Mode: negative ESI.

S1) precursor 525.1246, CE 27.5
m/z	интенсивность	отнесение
59.0137	0.020	C2H3O2-
71.0137	0.021	C3H3O2-
95.0138	0.019	C5H3O2-
101.0243	0.016	C4H5O3-
107.0138	0.141
111.0089	0.032	C5H3O3-
123.0089	0.113
124.0165	0.036
125.0244	0.385	C6H5O3-
127.0033	0.016
136.9880	0.021
139.0036	0.065
140.0116	0.046
151.0036	0.093
168.0064	0.064	C7H4O5-•
169.0141	0.404	C7H5O5-
271.0241	0.026
316.0225	0.026
373.1136	0.520	C16H21O10- (loss of C7H4O4)
374.1169	0.027
463.0879	0.045
525.1245	1.000	precursor
Interpretation: Level 3: related to the [M-H]- ion of ginnalin A, O=C(OCC1OCC(OC(=O)c2cc(O)c(O)c(O)c2)C(O)C1O)c1cc(O)c(O)c(O)c1, with +C3H6O (+58.0419 Da). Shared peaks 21, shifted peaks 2. Ion C23H25O14-, neutral C23H26O14. Treat the relationship as a lead only.

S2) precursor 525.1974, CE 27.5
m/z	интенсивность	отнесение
59.0138	0.033	C2H3O2-
71.0139	0.038	C3H3O2-
85.0295	0.021	C4H5O2-
107.0138	0.034
111.0090	0.026	C5H3O3-
113.0245	0.023	C5H5O3-
123.0089	0.139
125.0245	0.212	C6H5O3-
139.0037	0.061
140.0117	0.029	C6H4O4-•
150.0321	0.022
151.0035	0.090
167.0349	0.029	C8H7O4-
168.0064	0.043	C7H4O5-•
169.0142	0.244	C7H5O5-
211.0248	0.047	C9H7O6-
211.1338	0.026	C12H19O3-
271.0458	0.075	C11H11O8-
311.0761	0.025
477.1401	0.023	C23H25O11- (loss of C2H8O)
481.2067	0.073
525.1986	1.000	precursor
Interpretation: C25H33O12-; most likely C25H34O12 as [M-H]-. No structure assigned. (p = 0.98).

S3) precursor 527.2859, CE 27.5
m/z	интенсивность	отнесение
57.0344	0.028
59.0137	0.127	C2H3O2-
71.0138	0.166	C3H3O2-
72.9931	0.047	C2HO3-
75.0087	0.208	C2H3O3-
85.0295	0.220	C4H5O2-
87.0087	0.069	C3H3O3-
89.0246	0.026
95.0139	0.049	C5H3O2-
99.0088	0.118	C4H3O3-
103.0037	0.033	C3H3O4-
113.0245	0.287	C5H5O3-
115.0036	0.025
117.0195	0.035	C4H5O4-
175.0250	0.037	C6H7O6-
231.0512	0.024
249.0612	0.224	C9H13O8-
267.0720	0.051	C9H15O9-
277.2170	0.794	C18H29O2-
278.2205	0.063
509.2755	0.037	C27H41O9- (loss of H2O)
527.2858	1.000	precursor
Interpretation: Ion formula C27H43O10-; adduct and structure open. (p = 0.99).

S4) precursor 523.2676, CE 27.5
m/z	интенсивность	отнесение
78.9591	0.333	O3P-
113.0972	0.034
152.9960	0.461	C3H6O5P-
195.1390	0.240	C12H19O2-
227.0318	0.047
277.2169	0.189	C18H29O2-
295.2277	1.000	C18H31O3-
296.2310	0.061
523.2672	0.992	precursor
Interpretation: C24H44O10P-; most likely C24H45O10P as [M-H]-. No structure assigned. (p = 0.99).

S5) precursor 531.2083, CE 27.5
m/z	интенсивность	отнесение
59.0138	1.000	C2H3O2-
61.9882	0.038
71.0139	0.264	C3H3O2-
73.0294	0.044	C3H5O2-
85.0295	0.106	C4H5O2-
89.0245	0.082	C3H5O3-
89.0609	0.033
101.0245	0.089	C4H5O3-
113.0246	0.120	C5H5O3-
125.0246	0.052	C6H5O3-
161.0456	0.067	C6H9O5-
169.0143	0.046	C7H5O5-
223.1335	0.033
237.0765	0.060	C12H13O5-
251.1136	0.238	C10H19O7-
263.0780	0.074	C10H15O8-
281.0871	0.039
381.1193	0.259	C18H21O9- (loss of C6H14O4)
487.2169	0.033
531.2092	0.078	precursor
Interpretation: Best ion formula, uncertain: C24H35O13-. (p = 0.81).

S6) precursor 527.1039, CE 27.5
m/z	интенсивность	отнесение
59.0138	0.062	C2H3O2-
71.0138	0.065	C3H3O2-
85.0296	0.077	C4H5O2-
101.0245	0.055	C4H5O3-
107.0138	0.152
111.0086	0.046	C5H3O3-
123.0090	0.188
124.0168	0.032
125.0245	0.701	C6H5O3-
139.0038	0.068
140.0114	0.057
151.0039	0.126
166.9984	0.039
168.0067	0.068
169.0142	0.963	C7H5O5-
170.0174	0.040
211.0247	0.053	C9H7O6-
313.0558	0.040
375.0933	1.000	C15H19O11- (loss of C7H4O4)
376.0959	0.042
464.0904	0.033
527.1038	0.905	precursor
Interpretation: C22H23O15-; most likely C22H24O15 as [M-H]-. No structure assigned. (p = 0.99).

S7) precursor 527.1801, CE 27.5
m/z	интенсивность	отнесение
59.0138	0.029	C2H3O2-
71.0138	0.066	C3H3O2-
78.9859	0.053	CH3O2S-
79.9573	0.083
80.9652	0.554	HO3S-
85.0298	0.028	C4H5O2-
94.9809	0.130	CH3O3S-
96.9599	0.022
101.0241	0.022
106.9806	0.020
122.9760	0.030	C2H3O4S-
125.0244	0.056	C6H5O3-
134.9758	0.033	C3H3O4S-
148.9915	0.054	C4H5O4S-
152.9863	0.044	C3H5O5S-
164.9862	0.115	C4H5O5S-
169.0137	0.023	C7H5O5-
183.1389	0.046	C11H19O2-
206.9966	0.026	C6H7O6S-
225.0073	0.174	C6H9O7S-
299.0441	0.026	C9H15O9S-
527.1797	1.000	precursor
Interpretation: C21H35O13S-; most likely C21H36O13S as [M-H]-. No structure assigned. (p = 0.98).

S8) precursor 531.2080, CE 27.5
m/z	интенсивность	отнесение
59.0138	1.000	C2H3O2-
71.0138	0.419	C3H3O2-
72.9930	0.128	C2HO3-
73.0294	0.103	C3H5O2-
75.0087	0.279	C2H3O3-
85.0295	0.405	C4H5O2-
87.0087	0.137	C3H3O3-
89.0243	0.141	C3H5O3-
95.0140	0.098	C5H3O2-
99.0088	0.210	C4H3O3-
101.0245	0.111	C4H5O3-
113.0245	0.501	C5H5O3-
117.0346	0.095	C8H5O-
125.0244	0.098	C6H5O3-
145.0295	0.362	C9H5O2-
187.1126	0.099	C13H15O-
205.1234	0.098	C13H17O2-
249.0614	0.812	C9H13O8-
267.0719	0.500	C9H15O9-
309.0830	0.234	C11H17O10-
513.1993	0.169	C24H33O12- (loss of H2O)
531.2089	0.854	precursor
Interpretation: Ion formula C24H35O13-; adduct and structure open. (p = 1.00).

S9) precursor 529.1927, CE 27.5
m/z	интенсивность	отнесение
59.0138	0.080	C2H3O2-
61.9883	0.052
71.0139	0.033
93.0346	0.519	C6H5O-
125.0245	0.049	C6H5O3-
137.0244	1.000	C7H5O3-
169.0142	0.039
377.0703	0.032
529.1950	0.042	precursor
Interpretation: C24H33O13-; most likely C24H34O13 as [M-H]-. No structure assigned. (p = 0.91).

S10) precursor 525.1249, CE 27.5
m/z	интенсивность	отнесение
59.0138	0.018	C2H3O2-
71.0139	0.026	C3H3O2-
95.0139	0.019	C5H3O2-
101.0243	0.020	C4H5O3-
107.0139	0.123
111.0087	0.033	C5H3O3-
123.0088	0.107
124.0169	0.037
125.0245	0.387	C6H5O3-
136.9879	0.016
139.0038	0.062
140.0114	0.054	C6H4O4-•
151.0037	0.111
168.0063	0.066	C7H4O5-•
169.0143	0.414	C7H5O5-
313.0566	0.017
373.1139	0.518	C16H21O10- (loss of C7H4O4)
374.1175	0.035
463.0890	0.036
525.1247	1.000	precursor
Interpretation: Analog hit: ginnalin A | O=C(OCC1OCC(OC(=O)c2cc(O)c(O)c(O)c2)C(O)C1O)c1cc(O)c(O)c(O)c1 | [M-H]- | delta +58.0419 | +C3H6O. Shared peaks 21, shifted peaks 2. Likely C23H26O14, observed as [M-H]-. The link is tentative.

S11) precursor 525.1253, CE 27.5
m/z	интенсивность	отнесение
60.9931	0.135	CHO3-
88.9881	1.000	C2HO4-
125.0243	0.056	C6H5O3-
169.0143	0.084	C7H5O5-
463.1248	0.046	C22H23O11- (loss of CH2O3)
Interpretation: Best ion formula, uncertain: C23H25O14-. (p = 0.58).

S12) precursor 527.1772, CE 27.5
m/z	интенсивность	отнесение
59.0138	0.429	C2H3O2-
71.0138	0.252	C3H3O2-
85.0295	0.083	C4H5O2-
89.0244	0.215	C3H5O3-
101.0244	0.186	C4H5O3-
107.0140	0.121
113.0245	0.115	C5H5O3-
119.0350	0.084	C4H7O4-
123.0089	0.237
125.0245	0.507	C6H5O3-
139.0037	0.110
140.0119	0.075	C6H4O4-•
151.0036	0.164
168.0063	0.138	C7H4O5-•
169.0143	0.550	C7H5O5-
211.0246	0.317	C9H7O6-
271.0459	0.423	C11H11O8-
331.0679	0.070	C13H15O10- (loss of C11H16O3)
375.1656	0.355	C17H27O9- (loss of C7H4O4)
483.1874	0.419	C23H31O11- (loss of CO2)
509.1659	0.335	C24H29O12- (loss of H2O)
527.1750	1.000	precursor
Interpretation: Ion formula C24H31O13-; adduct and structure open. (p = 1.00).

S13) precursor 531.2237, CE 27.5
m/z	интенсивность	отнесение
59.0138	0.182	C2H3O2-
61.9883	0.058
71.0138	0.109	C3H3O2-
73.0294	0.050	C3H5O2-
85.0295	0.054	C4H5O2-
89.0244	0.052	C3H5O3-
101.0245	0.068	C4H5O3-
113.0244	0.058	C5H5O3-
117.0347	0.334	C8H5O-
119.0502	0.315	C8H7O-
125.0245	0.062	C6H5O3-
133.0660	0.070	C9H9O-
137.0975	0.076	C9H13O-
145.0295	1.000	C9H5O2-
161.0606	0.191	C10H9O2-
163.0400	0.408	C9H7O3-
177.0556	0.058	C10H9O3-
205.0505	0.319	C11H9O4-
235.0610	0.357	C12H11O5-
265.0717	0.746	C13H13O6-
266.0754	0.044
325.0927	0.097	C15H17O8-
Interpretation: C28H35O10-; most likely C28H36O10 as [M-H]-. No structure assigned. (p = 0.95).

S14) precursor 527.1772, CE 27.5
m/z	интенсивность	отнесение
57.0346	0.074	C3H5O-
59.0137	0.124	C2H3O2-
71.0138	0.142	C3H3O2-
85.0292	0.088	C4H5O2-
107.0141	0.134
111.0090	0.088	C5H3O3-
123.0089	0.177
125.0247	0.837	C6H5O3-
139.0038	0.147
140.0113	0.106	C6H4O4-•
150.0322	0.173	C8H6O3-•
151.0041	0.185
165.0558	0.085	C9H9O3-
168.8766	0.076
169.0142	1.000	C7H5O5-
171.1110	0.075
183.0300	0.103	C8H7O5-
195.1391	0.567	C12H19O2-
313.0559	0.209	C13H13O9-
375.0932	0.336	C15H19O11- (loss of C9H12O2)
479.1186	0.446	C22H23O12- (loss of C2H8O)
509.1243	0.121
Interpretation: Ion formula C24H31O13-; adduct and structure open. (p = 0.94).

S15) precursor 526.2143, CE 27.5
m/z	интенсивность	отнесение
61.9883	1.000
125.0246	0.036
169.0144	0.040	C7H5O5-
Interpretation: Level 4: C21H36NO14-.

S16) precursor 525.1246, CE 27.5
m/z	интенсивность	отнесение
59.0138	0.467	C2H3O2-
107.0136	0.123
109.0294	0.088	C6H5O2-
113.0240	0.083	C5H5O3-
123.0087	0.137
125.0244	0.822	C6H5O3-
134.0370	0.128	C8H6O2-•
136.0162	0.105	C7H4O3-•
137.0244	0.082	C7H5O3-
151.0400	0.087	C8H7O3-
167.0344	0.110	C8H7O4-
169.0141	1.000	C7H5O5-
175.0610	0.091	C7H11O5-
177.0189	0.095	C9H5O4-
210.0518	0.113
211.0241	0.087
313.0559	0.411
333.1206	0.312
391.1254	0.270
465.1025	0.209
507.1136	0.265	C23H23O13- (loss of H2O)
525.1244	0.613	precursor
Interpretation: Ion formula C23H25O14-; adduct and structure open. (p = 1.00).

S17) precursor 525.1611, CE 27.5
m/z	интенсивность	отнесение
59.0137	0.118	C2H3O2-
71.0137	0.121	C3H3O2-
75.0088	0.073	C2H3O3-
85.0296	0.128	C4H5O2-
95.0137	0.060	C5H3O2-
107.0139	0.136
113.0244	0.146	C5H5O3-
123.0088	0.090
125.0245	0.928	C6H5O3-
134.0374	0.221	C8H6O2-•
136.0170	0.088
139.0038	0.067
149.0605	0.098	C9H9O2-
151.0406	0.111	C8H7O3-
169.0143	1.000	C7H5O5-
177.0193	0.064	C9H5O4-
193.0508	0.071	C10H9O4-
211.0250	0.073	C9H7O6-
313.0568	0.381	C13H13O9-
463.1243	0.077	C22H23O11- (loss of C2H6O2)
465.1025	0.189
507.1143	0.336
Interpretation: C24H29O13-; most likely C24H30O13 as [M-H]-. No structure assigned. (p = 0.94).

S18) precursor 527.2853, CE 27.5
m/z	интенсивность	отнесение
59.0136	0.182	C2H3O2-
71.0138	0.429	C3H3O2-
72.9931	0.079	C2HO3-
75.0088	0.272	C2H3O3-
80.9651	0.880
85.0294	0.400	C4H5O2-
87.0084	0.138	C3H3O3-
94.9808	0.224
95.0137	0.130	C5H3O2-
99.0085	0.129	C4H3O3-
101.0244	0.076	C4H5O3-
113.0243	0.458	C5H5O3-
148.9911	0.101
152.9858	0.100
164.9863	0.117
205.0722	0.075	C8H13O6-
225.0067	0.201
249.0613	0.211	C9H13O8-
267.0698	0.089
277.2170	1.000	C18H29O2-
278.2186	0.111
291.1958	0.280
Interpretation: Ion formula C27H43O10-; adduct and structure open. (p = 0.99).

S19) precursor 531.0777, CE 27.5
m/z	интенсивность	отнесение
59.0138	0.048	C2H3O2-
60.9931	0.179	CHO3-
88.9881	1.000	C2HO4-
109.0297	0.051	C6H5O2-
125.0245	0.459	C6H5O3-
137.0242	0.057	C7H5O3-
169.0142	0.810	C7H5O5-
170.0173	0.034
193.0135	0.043	C9H5O5-
203.0703	0.041
245.0821	0.053	C14H13O4-
271.0619	0.054	C15H11O5-
289.0717	0.297	C15H13O6-
441.0828	0.278	C22H17O10- (loss of C2H2O4)
Interpretation: C24H19O14-; most likely C24H20O14 as [M-H]-. No structure assigned. (p = 0.96).

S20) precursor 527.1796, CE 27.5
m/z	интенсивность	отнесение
59.0138	0.066	C2H3O2-
61.9884	0.042
71.0138	0.076	C3H3O2-
78.9860	0.052	CH3O2S-
79.9574	0.073
80.9652	0.509	HO3S-
85.0296	0.035	C4H5O2-
94.9808	0.109	CH3O3S-
96.9600	0.037	HO4S-
125.0245	0.151	C6H5O3-
134.9757	0.050	C3H3O4S-
148.9915	0.056	C4H5O4S-
152.9865	0.048	C3H5O5S-
164.9863	0.098	C4H5O5S-
168.0065	0.043
169.0144	0.161	C7H5O5-
183.1393	0.037	C11H19O2-
211.0247	0.210	C9H7O6-
225.0073	0.148	C6H9O7S-
271.0458	0.397	C11H11O8-
331.0669	0.090	C13H15O10- (loss of C8H20O3S)
527.1787	1.000	precursor
Interpretation: C21H35O13S-; most likely C21H36O13S as [M-H]-. No structure assigned. (p = 0.92).

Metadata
Organism listed for the study: Calliandra haematocephala
Acquired on: Q Exactive
Study: Reference metabolome of Calliandra haematocephala, several tissues, redundant spectra removed
